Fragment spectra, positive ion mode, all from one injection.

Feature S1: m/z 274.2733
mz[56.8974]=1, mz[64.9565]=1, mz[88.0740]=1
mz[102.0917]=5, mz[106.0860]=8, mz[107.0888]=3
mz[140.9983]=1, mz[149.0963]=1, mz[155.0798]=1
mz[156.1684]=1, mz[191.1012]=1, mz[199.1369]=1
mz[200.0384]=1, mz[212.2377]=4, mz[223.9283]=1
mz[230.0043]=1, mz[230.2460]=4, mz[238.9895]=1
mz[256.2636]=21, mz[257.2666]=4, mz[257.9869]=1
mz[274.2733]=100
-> Ion formula C16H36NO2+; adduct and structure open. Retention time: 2.0 min.
Peak formulas, by exact mass: m/z 88.0740 C4H10NO+; m/z 102.0917 C5H12NO+; m/z 106.0860 C4H12NO2+; m/z 212.2377 C14H30N+; m/z 230.2460 C14H32NO+; m/z 256.2636 C16H34NO+; m/z 274.2733 C16H36NO2+ precursor
Candidates, with the chance of each: 0.24 Palmitic acid, CCCCCCCCCCCCCCCC(=O)O as [M+NH4]+; 0.13 Lauryldiethanolamine, CCCCCCCCCCCCN(CCO)CCO as [M+H]+; 0.63 something else

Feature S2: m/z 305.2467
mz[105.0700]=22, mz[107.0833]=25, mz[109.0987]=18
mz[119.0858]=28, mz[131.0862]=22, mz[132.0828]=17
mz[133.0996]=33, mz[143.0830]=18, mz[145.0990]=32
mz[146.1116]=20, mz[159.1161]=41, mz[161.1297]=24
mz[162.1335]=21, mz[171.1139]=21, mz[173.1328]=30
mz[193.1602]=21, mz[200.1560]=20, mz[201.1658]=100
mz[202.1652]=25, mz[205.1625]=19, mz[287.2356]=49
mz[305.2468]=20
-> Ion formula C20H33O2+; adduct and structure open. Retention time: 10.7 min.
Peak formulas, by exact mass: m/z 105.0700 C8H9+; m/z 119.0858 C9H11+; m/z 131.0862 C10H11+; m/z 133.0996 C10H13+; m/z 159.1161 C12H15+; m/z 173.1328 C13H17+; m/z 193.1602 C13H21O+; m/z 201.1658 C15H21+; m/z 287.2356 C20H31O+; m/z 305.2468 C20H33O2+ precursor

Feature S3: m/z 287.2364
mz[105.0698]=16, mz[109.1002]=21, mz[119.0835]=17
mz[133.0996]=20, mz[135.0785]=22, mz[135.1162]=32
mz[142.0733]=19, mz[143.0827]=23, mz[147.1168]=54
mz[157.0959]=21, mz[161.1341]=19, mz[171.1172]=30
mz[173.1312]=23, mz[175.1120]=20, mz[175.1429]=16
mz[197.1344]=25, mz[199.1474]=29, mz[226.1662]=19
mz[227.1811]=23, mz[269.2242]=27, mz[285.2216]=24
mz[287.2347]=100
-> Ion formula C20H31O+; adduct and structure open. Retention time: 10.9 min.
Peak formulas, by exact mass: m/z 105.0698 C8H9+; m/z 109.1002 C8H13+; m/z 133.0996 C10H13+; m/z 135.1162 C10H15+; m/z 147.1168 C11H15+; m/z 161.1341 C12H17+; m/z 171.1172 C13H15+; m/z 173.1312 C13H17+; m/z 175.1120 C12H15O+; m/z 199.1474 C15H19+; m/z 227.1811 C17H23+; m/z 269.2242 C20H29+; m/z 287.2347 C20H31O+ precursor

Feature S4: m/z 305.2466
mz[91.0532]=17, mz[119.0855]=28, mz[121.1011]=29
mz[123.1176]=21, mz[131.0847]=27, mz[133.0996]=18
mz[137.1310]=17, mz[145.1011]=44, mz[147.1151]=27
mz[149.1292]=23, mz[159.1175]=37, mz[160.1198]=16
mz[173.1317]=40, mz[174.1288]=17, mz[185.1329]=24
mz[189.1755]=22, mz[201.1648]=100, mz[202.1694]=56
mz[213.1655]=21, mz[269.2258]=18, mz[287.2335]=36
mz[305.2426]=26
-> Ion formula C20H33O2+; adduct and structure open. Retention time: 14.7 min.
Peak formulas, by exact mass: m/z 91.0532 C7H7+; m/z 119.0855 C9H11+; m/z 121.1011 C9H13+; m/z 123.1176 C9H15+; m/z 131.0847 C10H11+; m/z 133.0996 C10H13+; m/z 137.1310 C10H17+; m/z 145.1011 C11H13+; m/z 147.1151 C11H15+; m/z 159.1175 C12H15+; m/z 173.1317 C13H17+; m/z 201.1648 C15H21+; m/z 269.2258 C20H29+

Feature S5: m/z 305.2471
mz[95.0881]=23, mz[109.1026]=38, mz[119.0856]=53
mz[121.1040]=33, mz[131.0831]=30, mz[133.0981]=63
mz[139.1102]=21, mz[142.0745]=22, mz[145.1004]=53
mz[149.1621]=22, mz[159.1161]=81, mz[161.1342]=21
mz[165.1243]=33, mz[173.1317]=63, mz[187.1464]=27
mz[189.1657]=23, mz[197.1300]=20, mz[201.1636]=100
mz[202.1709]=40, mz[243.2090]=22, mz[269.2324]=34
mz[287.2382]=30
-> Ion formula C20H33O2+; adduct and structure open. Retention time: 18.7 min.
Peak formulas, by exact mass: m/z 109.1026 C8H13+; m/z 119.0856 C9H11+; m/z 139.1102 C9H15O+; m/z 145.1004 C11H13+; m/z 159.1161 C12H15+; m/z 161.1342 C12H17+; m/z 173.1317 C13H17+; m/z 187.1464 C14H19+; m/z 189.1657 C14H21+; m/z 201.1636 C15H21+; m/z 243.2090 C18H27+; m/z 287.2382 C20H31O+

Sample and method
MS platform: maXis
Run type: blank
Data set: Cave Bacteria Metabolic Profiling
